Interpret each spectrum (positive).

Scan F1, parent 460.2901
83.086 15 C6H11+
101.060 16 C5H9O2+
111.044 40 C6H7O2+
129.055 36 C6H9O3+
147.065 13 C6H11O4+
211.133 16 C12H19O3+
215.128 8 C11H19O4+
229.143 16 C12H21O4+
443.264 100 C23H39O8+ (NH3 lost)
444.267 32
Which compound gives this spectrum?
C23H42NO8+; most likely C23H38O8 as [M+NH4]+. No structure assigned. (p = 0.97). tR 318 s.
Chance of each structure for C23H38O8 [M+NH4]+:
- 17% CC1(C)COC(=O)CCCCC(=O)OCCCCCCOC(=O)CCCCC(=O)OC1
- 10% CC1(C)CCOC(=O)CCCCC(=O)OCC(C)(C)COC(=O)CCCCC(=O)OC1 (in silico)
- 73% other

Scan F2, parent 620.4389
87.045 20 C4H7O2+
89.060 100 C4H9O2+
121.065 20 C8H9O+
133.086 71
147.081 11 C10H11O+
165.091 14 C10H13O2+
177.112 21 C8H17O4+
233.190 24 C16H25O+
277.216 33 C18H29O2+
603.410 11 C32H59O10+ (NH3 lost)
Annotation?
Level 3: related to the [M+NH4]+ ion of Nonoxynol-9, CCCCCCCCCc1ccc(OCCOCCOCCOCCOCCOCCOCCOCCOCCO)cc1, with -CH2 (-14.0157 Da). 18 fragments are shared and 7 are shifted. Ion C32H62NO10+, neutral C32H58O10. Reads as one CH2 fewer (demethylated form or lower homolog). The formula is firmer than the structure. tR 318 s.

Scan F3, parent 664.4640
87.045 23 C4H7O2+
89.060 100 C4H9O2+
121.065 16 C8H9O+
133.086 77
147.080 12 C10H11O+
165.091 12 C10H13O2+
177.112 21 C8H17O4+
184.073 12 C9H12O4+•
233.190 24 C16H25O+
277.216 31 C18H29O2+
Annotation?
C34H66NO11+; most likely C34H62O11 as [M+NH4]+. No structure assigned. (p = 0.80). tR 319 s.
Chance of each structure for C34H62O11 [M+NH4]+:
- 28% Oxtoxynol-10, CC(C)(C)CC(C)(C)c1ccc(OCCOCCOCCOCCOCCOCCOCCOCCOCCOCCO)cc1
- 10% CCCCCCCCc1ccc(OCCOCCOCCOCCOCCOCCOCCOCCOCCOCCO)cc1
- 62% other

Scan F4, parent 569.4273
83.086 4
85.102 20 C6H13+
87.045 7 C4H7O2+
89.060 100 C4H9O2+
90.063 5
97.102 4 C7H13+
117.091 6 C6H13O2+
133.086 48
177.112 12 C8H17O4+
227.200 24 C14H27O2+
Annotation?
Ion formula C29H61O10+; adduct and structure open. (p = 0.96). tR 323 s.

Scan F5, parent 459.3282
85.102 4 C6H13+
89.060 18 C4H9O2+
121.065 11 C8H9O+
133.086 12
165.091 7 C10H13O2+
209.117 3 C12H17O3+
315.180 10
316.183 5
363.310 3 C20H43O5+ (C3H5NaO2 lost)
459.329 100 C23H48NaO7+ precursor
Which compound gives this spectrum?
C23H48NaO7+; most likely C23H48O7 as [M+Na]+. No structure assigned. Another ion of the same compound would help confirm this. (p = 0.92). tR 325 s.

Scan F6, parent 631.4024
85.102 16 C6H13+
87.045 54 C4H7O2+
89.060 39 C4H9O2+
103.039 100 C4H7O3+
121.065 18 C8H9O+
131.070 15 C6H11O3+
133.086 26
147.065 10 C6H11O4+
247.206 17 C17H27O+
291.232 19 C19H31O2+
Annotation?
C33H59O11+; most likely C33H58O11 as [M+H]+. No structure assigned. (p = 0.98). tR 325 s.
Chance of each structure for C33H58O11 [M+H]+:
- 20% CCCCCCCCCc1ccc(OCCOCCOCCOCCOCCOCCOCCOCCOCC(=O)O)cc1 (in silico)
- 80% other

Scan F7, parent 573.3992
85.102 21 C6H13+
87.045 13 C4H7O2+
89.060 100
121.065 30 C8H9O+
133.086 59
147.080 11 C10H11O+
165.091 15 C10H13O2+
177.112 13
247.206 23 C17H27O+
291.232 27 C19H31O2+
Best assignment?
Ion formula C31H57O9+; adduct and structure open. (p = 0.97). tR 326 s.

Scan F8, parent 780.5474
85.102 23 C6H13+
87.045 29 C4H7O2+
89.060 100 C4H9O2+
121.065 14 C8H9O+
131.070 11 C6H11O3+
133.086 71
147.080 10 C10H11O+
177.112 21 C8H17O4+
261.221 21 C18H29O+
305.247 26 C20H33O2+
Which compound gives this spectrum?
C40H78NO13+; most likely C40H74O13 as [M+NH4]+. No structure assigned. (p = 0.91). tR 329 s.
Chance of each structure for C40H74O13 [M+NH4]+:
- 13% CCCCCCCCCCc1ccc(OCCOCCOCCOCCOCCOCCOCCOCCOCCOCCOCCOCCO)cc1 (in silico)
- 87% other

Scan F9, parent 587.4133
85.102 31 C6H13+
87.045 19 C4H7O2+
89.060 100
121.065 37 C8H9O+
133.086 65
165.091 25 C10H13O2+
173.081 37 C8H13O4+
177.112 16
261.221 21 C18H29O+
305.247 23 C20H33O2+
What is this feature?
C32H59O9+; most likely C32H58O9 as [M+H]+. No structure assigned. (p = 0.92). tR 331 s.
Chance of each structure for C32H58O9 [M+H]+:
- 13% CCCCCCCCCCc1ccc(OCCOCCOCCOCCOCCOCCOCCOCCO)cc1 (in silico)
- 87% other

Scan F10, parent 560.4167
85.102 28 C6H13+
89.060 100
121.065 38 C8H9O+
133.086 75
165.091 27 C10H13O2+
177.112 21
261.221 24 C18H29O+
305.247 32 C20H33O2+
403.233 22 C20H35O8+
543.389 19 C30H55O8+ (NH3 lost)
Best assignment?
C30H58NO8+; most likely C30H54O8 as [M+NH4]+. No structure assigned. (p = 0.99). tR 332 s.

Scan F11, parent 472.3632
85.102 35 C6H13+
89.060 92
121.065 77 C8H9O+
133.086 71
165.091 55 C10H13O2+
209.117 22 C12H17O3+
305.247 17
315.180 100 C16H27O6+
316.183 24
455.337 23 C26H47O6+ (NH3 lost)
Annotation?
Ion formula C26H50NO6+; adduct and structure open. Likely class: Benzene and substituted derivatives. (p = 1.00). tR 334 s.

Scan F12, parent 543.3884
85.102 31 C6H13+
87.045 17 C4H7O2+
89.060 100
121.065 47 C8H9O+
133.086 65
165.091 28 C10H13O2+
173.081 22 C8H13O4+
177.112 16
261.221 17 C18H29O+
305.247 23 C20H33O2+
Best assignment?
C30H55O8+; most likely C30H54O8 as [M+H]+. No structure assigned. (p = 0.97). tR 334 s.
Chance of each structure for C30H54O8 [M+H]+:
- 14% CCCCCCCCCCc1ccc(OCCOCCOCCOCCOCCOCCOCCO)cc1 (in silico)
- 86% other

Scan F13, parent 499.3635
85.102 30 C6H13+
89.060 100
121.065 63 C8H9O+
133.086 62
165.091 40 C10H13O2+
177.112 13
209.117 14 C12H17O3+
261.221 18 C18H29O+
305.247 21 C20H33O2+
359.206 15 C18H31O7+
Identity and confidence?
C28H51O7+; most likely C28H50O7 as [M+H]+. No structure assigned. (p = 0.97). tR 334 s.
Chance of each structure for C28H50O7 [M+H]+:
- 43% CCCCCCCCCCc1ccc(OCCOCCOCCOCCOCCOCCO)cc1
- 57% other

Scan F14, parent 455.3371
85.102 34 C6H13+
89.060 100
93.070 19 C7H9+
95.086 13 C7H11+
121.065 88 C8H9O+
133.086 60
165.091 51 C10H13O2+
209.117 18 C12H17O3+
305.247 14 C20H33O2+
315.180 36 C16H27O6+
Best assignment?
C26H47O6+; most likely C26H46O6 as [M+H]+. No structure assigned. (p = 0.96). tR 335 s.

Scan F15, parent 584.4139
85.102 20 C6H13+
87.045 9 C4H7O2+
89.060 63
97.102 7 C7H13+
133.086 39
177.112 13
215.128 100 C11H19O4+
216.131 14
417.300 8
549.378 11 C32H53O7+ (H2O + NH3 lost)
Which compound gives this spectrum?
C32H58NO8+; most likely C32H54O8 as [M+NH4]+. No structure assigned. (p = 0.99). tR 341 s.

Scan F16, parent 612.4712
85.102 4
87.045 5 C4H7O2+
89.060 27 C4H9O2+
115.076 6 C6H11O2+
133.086 17
177.112 5 C8H17O4+
255.232 4 C16H31O2+
269.247 100 C17H33O2+
270.251 22
283.263 8 C18H35O2+
Annotation?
C31H66NO10+; most likely C31H62O10 as [M+NH4]+. No structure assigned. (p = 0.97). tR 343 s.
Chance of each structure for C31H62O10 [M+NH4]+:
- 17% CCCCCCCCCCCCCCC(=O)OCCOCCOCCOCCOCCOCCOCCOCCO (in silico)
- 3% CC(C)CCCCCCCCCCCC(=O)OCCOCCOCCOCCOCCOCCOCCOCCO (in silico)
- 80% other

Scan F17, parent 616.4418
85.102 4 C6H13+
87.045 5 C4H7O2+
89.060 12
115.076 100 C6H11O2+
116.079 7
121.065 3
133.086 7
291.232 4
616.444 6 C33H62NO9+ precursor
Identity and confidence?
C33H62NO9+; most likely C33H58O9 as [M+NH4]+. No structure assigned. (p = 0.98). tR 346 s.
Chance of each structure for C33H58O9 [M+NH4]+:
- 10% CCCCCCCCCc1ccc(OCCOCCOCCOCCOCCOCCOCCOC(=O)CCC)cc1
- 90% other

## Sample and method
Listed for the study as a whole: Homo sapiens, environmental samples
Mass spectrometer: Orbitrap (Q-Exactive)
Study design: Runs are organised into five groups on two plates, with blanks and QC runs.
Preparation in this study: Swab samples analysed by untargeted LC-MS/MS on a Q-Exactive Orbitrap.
Material: swab
Repository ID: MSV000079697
